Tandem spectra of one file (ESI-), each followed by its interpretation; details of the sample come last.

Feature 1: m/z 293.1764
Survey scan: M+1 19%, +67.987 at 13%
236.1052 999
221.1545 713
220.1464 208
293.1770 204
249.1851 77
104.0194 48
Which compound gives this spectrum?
C17H25O4-; most likely C17H26O4 as [M-H]-. No structure assigned. Eluted at 14.7 min. Collision energy 25.
Ranked candidates for C17H26O4 [M-H]-: CC(C)(C)C1=CC(O)(CCC(=O)O)C=C(C(C)(C)C)C1=O 0.37 | CCOC(=O)C1=CC(O)(C(C)(C)C)C(=O)C(C(C)(C)C)=C1 0.04 | (3,5-ditert-butyl-4-hydroxyphenyl) 3-hydroxypropanoate, CC(C)(C)c1cc(OC(=O)CCO)cc(C(C)(C)C)c1O 0.04 | none of these 0.55

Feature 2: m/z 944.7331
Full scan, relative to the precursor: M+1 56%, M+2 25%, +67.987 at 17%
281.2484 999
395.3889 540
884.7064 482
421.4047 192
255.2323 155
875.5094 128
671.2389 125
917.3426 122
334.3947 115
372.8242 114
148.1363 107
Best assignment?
Main product ions: 421.4047 C28H53O2-, 395.3889 C26H51O2-, 281.2484 C18H33O2-, 255.2323 C16H31O2-. Fragments are those of a phosphatidylcholine. Mass fits PC 18:1_26:0, C52H102NO8P, as [M+HCOO]-. Eluted at 14.7 min. Collision energy 25.

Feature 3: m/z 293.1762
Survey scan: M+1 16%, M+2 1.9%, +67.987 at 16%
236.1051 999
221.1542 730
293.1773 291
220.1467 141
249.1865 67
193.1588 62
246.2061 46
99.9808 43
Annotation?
Peaks explained: 249.1865 C16H25O2-, 221.1542 C14H21O2-. Ion formula C17H25O4-; adduct and structure open. Eluted at 14.8 min. Collision energy 25.

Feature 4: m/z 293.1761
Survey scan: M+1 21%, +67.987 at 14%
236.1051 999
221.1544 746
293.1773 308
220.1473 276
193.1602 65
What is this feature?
C17H25O4-; most likely C17H26O4 as [M-H]-. No structure assigned. Eluted at 15.0 min. Collision energy 25.
Ranked candidates for C17H26O4 [M-H]-: CC(C)(C)C1=CC(O)(CCC(=O)O)C=C(C(C)(C)C)C1=O 0.37 | CCOC(=O)C1=CC(O)(C(C)(C)C)C(=O)C(C(C)(C)C)=C1 0.04 | (3,5-ditert-butyl-4-hydroxyphenyl) 3-hydroxypropanoate, CC(C)(C)c1cc(OC(=O)CCO)cc(C(C)(C)C)c1O 0.04 | none of these 0.55

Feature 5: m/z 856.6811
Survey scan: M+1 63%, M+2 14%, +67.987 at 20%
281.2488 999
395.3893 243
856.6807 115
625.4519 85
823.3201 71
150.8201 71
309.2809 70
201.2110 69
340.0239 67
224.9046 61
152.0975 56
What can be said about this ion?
Lipid PE 44:1 (C49H96NO8P, [M-H]-); chains and positions are not fixed. Eluted at 15.0 min. Collision energy 25.

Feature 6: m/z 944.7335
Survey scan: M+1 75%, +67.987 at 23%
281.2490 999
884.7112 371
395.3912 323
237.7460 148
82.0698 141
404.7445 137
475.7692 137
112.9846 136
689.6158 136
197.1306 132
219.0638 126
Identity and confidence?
PC 18:1_26:0, C52H102NO8P, [M+HCOO]-; phosphatidylcholine by its class-specific fragments. Eluted at 15.0 min. Collision energy 25.

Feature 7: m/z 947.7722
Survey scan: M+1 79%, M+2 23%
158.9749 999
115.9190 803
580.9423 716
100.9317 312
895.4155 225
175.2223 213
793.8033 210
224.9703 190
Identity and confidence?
No confident match or formula. Eluted at 15.0 min. Collision energy 25.

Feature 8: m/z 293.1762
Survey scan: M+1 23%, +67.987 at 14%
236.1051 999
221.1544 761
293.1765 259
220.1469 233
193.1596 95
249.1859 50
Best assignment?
Ion formula C17H25O4-; adduct and structure open. Eluted at 15.1 min. Collision energy 25.

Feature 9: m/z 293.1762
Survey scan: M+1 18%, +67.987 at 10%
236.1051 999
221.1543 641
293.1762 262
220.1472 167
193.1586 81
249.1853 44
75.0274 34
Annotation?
Ion formula C17H25O4-; adduct and structure open. Eluted at 15.2 min. Collision energy 25.

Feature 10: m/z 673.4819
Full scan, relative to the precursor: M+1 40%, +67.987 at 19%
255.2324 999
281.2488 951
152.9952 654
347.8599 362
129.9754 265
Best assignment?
Fragments are those of a phosphatidic acid. Mass fits PA 16:0_18:1, C37H71O8P, as [M-H]-. Eluted at 15.2 min. Collision energy 25.

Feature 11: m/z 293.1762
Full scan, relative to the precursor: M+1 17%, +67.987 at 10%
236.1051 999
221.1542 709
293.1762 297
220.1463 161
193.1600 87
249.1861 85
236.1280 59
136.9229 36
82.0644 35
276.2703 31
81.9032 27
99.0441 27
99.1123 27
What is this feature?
Ion formula C17H25O4-; adduct and structure open. Eluted at 15.3 min. Collision energy 25.

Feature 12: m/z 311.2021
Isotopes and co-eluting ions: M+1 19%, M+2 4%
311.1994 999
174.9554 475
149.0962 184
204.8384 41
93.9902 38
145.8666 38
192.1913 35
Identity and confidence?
Unknown. Eluted at 15.3 min. Collision energy 25.

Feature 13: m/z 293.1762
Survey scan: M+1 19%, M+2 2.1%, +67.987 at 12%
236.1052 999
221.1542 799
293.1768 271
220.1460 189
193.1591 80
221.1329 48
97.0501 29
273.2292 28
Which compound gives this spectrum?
Fragment formulas: 221.1542 C14H21O2-, 221.1329 C17H17-, 193.1591 C13H21O-. Ion formula C17H25O4-; adduct and structure open. Eluted at 15.4 min. Collision energy 25.

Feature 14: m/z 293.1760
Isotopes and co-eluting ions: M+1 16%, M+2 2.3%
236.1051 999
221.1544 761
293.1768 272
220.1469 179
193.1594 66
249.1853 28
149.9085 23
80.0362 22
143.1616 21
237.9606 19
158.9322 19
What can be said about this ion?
Ion formula C17H25O4-; adduct and structure open. Eluted at 15.5 min. Collision energy 25.

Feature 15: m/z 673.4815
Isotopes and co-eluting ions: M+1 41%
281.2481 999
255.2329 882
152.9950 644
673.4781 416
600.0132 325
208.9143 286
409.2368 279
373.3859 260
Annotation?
Assigned ions: 409.2368 C19H38O7P-, 281.2481 C18H33O2-, 255.2329 C16H31O2-, 152.9950 C3H6O5P-. Head-group and chain ions give phosphatidic acid: PA 16:0_18:1, C37H71O8P, [M-H]-. Chain lengths come from the fragments; sn-positions and double-bond positions are open. Eluted at 15.6 min. Collision energy 25.

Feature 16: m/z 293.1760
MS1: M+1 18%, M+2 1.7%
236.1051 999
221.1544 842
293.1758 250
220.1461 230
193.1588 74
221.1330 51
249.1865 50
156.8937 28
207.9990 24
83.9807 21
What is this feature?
Ion formula C17H25O4-; adduct and structure open. Eluted at 15.6 min. Collision energy 25.

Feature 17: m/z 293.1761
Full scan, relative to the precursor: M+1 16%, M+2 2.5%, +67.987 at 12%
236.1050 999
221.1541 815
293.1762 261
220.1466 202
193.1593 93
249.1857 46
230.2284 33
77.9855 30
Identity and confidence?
Ion formula C17H25O4-; adduct and structure open. Eluted at 15.7 min. Collision energy 25.

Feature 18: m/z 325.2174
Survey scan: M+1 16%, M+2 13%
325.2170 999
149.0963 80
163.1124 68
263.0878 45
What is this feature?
Ion formula C22H29O2-; adduct and structure open. Eluted at 15.7 min. Collision energy 25.

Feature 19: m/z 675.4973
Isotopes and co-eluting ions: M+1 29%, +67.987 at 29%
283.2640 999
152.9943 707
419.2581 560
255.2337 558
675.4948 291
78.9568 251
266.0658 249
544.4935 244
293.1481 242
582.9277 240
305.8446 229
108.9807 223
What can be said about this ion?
PA 16:0_18:0, C37H73O8P, [M-H]-; phosphatidic acid by its class-specific fragments. The spectrum gives chain length, not branching or attachment site. Eluted at 15.8 min. Collision energy 25.

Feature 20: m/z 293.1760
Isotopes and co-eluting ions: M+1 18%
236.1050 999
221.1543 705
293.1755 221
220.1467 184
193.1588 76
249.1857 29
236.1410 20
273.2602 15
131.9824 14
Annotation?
Peaks explained: 221.1543 C14H21O2-, 193.1588 C13H21O-. Ion formula C17H25O4-; adduct and structure open. Eluted at 15.8 min. Collision energy 25.

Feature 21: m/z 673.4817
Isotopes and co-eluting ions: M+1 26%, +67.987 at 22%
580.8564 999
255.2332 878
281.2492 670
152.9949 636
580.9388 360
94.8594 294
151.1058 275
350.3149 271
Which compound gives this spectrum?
Head-group and chain ions give phosphatidic acid: PA 16:0_18:1, C37H71O8P, [M-H]-. Double-bond positions are not determined. Eluted at 15.9 min. Collision energy 25.

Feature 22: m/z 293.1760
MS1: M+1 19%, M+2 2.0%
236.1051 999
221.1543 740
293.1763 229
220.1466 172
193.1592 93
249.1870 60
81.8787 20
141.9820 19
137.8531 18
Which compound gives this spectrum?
Fragments: 221.1543 C14H21O2-, 193.1592 C13H21O-. Ion formula C17H25O4-; adduct and structure open. Eluted at 15.9 min. Collision energy 25.

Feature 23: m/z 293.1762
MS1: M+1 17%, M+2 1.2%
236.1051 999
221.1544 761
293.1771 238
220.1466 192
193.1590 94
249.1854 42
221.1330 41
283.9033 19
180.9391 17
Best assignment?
Ion formula C17H25O4-; adduct and structure open. Eluted at 16.0 min. Collision energy 25.

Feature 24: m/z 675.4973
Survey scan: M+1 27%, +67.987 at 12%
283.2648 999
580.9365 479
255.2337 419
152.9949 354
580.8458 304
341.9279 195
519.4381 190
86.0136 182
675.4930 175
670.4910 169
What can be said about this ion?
PA 16:0_18:0, C37H73O8P, [M-H]-; phosphatidic acid by its class-specific fragments. Eluted at 16.1 min. Collision energy 25.

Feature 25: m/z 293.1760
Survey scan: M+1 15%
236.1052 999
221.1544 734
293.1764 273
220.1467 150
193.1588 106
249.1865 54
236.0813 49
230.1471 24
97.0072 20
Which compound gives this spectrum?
Peaks explained: 249.1865 C16H25O2-, 221.1544 C14H21O2-, 193.1588 C13H21O-. Ion formula C17H25O4-; adduct and structure open. Eluted at 16.1 min. Collision energy 25.

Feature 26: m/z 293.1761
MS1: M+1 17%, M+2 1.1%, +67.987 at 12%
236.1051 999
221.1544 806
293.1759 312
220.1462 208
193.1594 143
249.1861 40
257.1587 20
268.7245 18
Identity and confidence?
Peaks explained: 221.1544 C14H21O2-, 193.1594 C13H21O-. Ion formula C17H25O4-; adduct and structure open. Eluted at 16.3 min. Collision energy 25.

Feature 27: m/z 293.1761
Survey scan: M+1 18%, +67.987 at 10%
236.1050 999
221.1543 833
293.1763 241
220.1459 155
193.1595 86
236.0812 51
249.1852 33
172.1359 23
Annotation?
Ion formula C17H25O4-; adduct and structure open. Eluted at 16.4 min. Collision energy 25.

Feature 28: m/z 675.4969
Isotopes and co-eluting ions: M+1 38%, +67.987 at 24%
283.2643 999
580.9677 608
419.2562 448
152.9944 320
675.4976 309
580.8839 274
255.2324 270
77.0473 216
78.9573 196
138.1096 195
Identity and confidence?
Main product ions: 419.2562 C21H40O6P-, 283.2643 C18H35O2-, 255.2324 C16H31O2-. PA 16:0_18:0, C37H73O8P, [M-H]-; phosphatidic acid by its class-specific fragments. Eluted at 16.4 min. Collision energy 25.

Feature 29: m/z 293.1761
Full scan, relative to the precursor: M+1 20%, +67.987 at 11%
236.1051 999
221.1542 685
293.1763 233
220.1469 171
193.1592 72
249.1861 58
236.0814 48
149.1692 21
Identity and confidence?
Ion formula C17H25O4-; adduct and structure open. Eluted at 16.5 min. Collision energy 25.

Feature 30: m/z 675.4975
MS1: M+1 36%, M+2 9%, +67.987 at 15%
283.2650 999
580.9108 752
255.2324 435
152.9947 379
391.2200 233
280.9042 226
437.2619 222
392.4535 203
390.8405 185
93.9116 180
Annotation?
PA 16:0_18:0, C37H73O8P, [M-H]-; phosphatidic acid by its class-specific fragments. Eluted at 16.5 min. Collision energy 25.

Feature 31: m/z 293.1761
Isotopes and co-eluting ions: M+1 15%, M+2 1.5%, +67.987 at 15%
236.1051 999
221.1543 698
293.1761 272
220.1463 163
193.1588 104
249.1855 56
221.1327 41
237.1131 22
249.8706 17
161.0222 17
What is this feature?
Ion formula C17H25O4-; adduct and structure open. Eluted at 16.6 min. Collision energy 25.

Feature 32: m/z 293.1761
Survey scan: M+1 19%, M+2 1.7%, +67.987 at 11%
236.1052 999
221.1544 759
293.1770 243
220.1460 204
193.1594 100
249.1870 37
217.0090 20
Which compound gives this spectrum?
Peaks explained: 221.1544 C14H21O2-, 193.1594 C13H21O-. Ion formula C17H25O4-; adduct and structure open. Eluted at 16.7 min. Collision energy 25.

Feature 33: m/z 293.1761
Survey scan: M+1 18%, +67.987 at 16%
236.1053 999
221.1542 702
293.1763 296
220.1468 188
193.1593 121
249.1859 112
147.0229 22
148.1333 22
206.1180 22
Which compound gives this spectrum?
Ion formula C17H25O4-; adduct and structure open. Eluted at 16.8 min. Collision energy 25.

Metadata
Organism: Homo sapiens
Mass spectrometer: Thermo Q Exactive Orbitrap
Medium: DMEM with 10% fetal bovine serum
Material: renal cancer cells
Strain: RCC4
Extract: methanol-chloroform lipid extraction
Method: negative ion mode
Genotype: STBD1 knockdown (shSTBD1)
Study: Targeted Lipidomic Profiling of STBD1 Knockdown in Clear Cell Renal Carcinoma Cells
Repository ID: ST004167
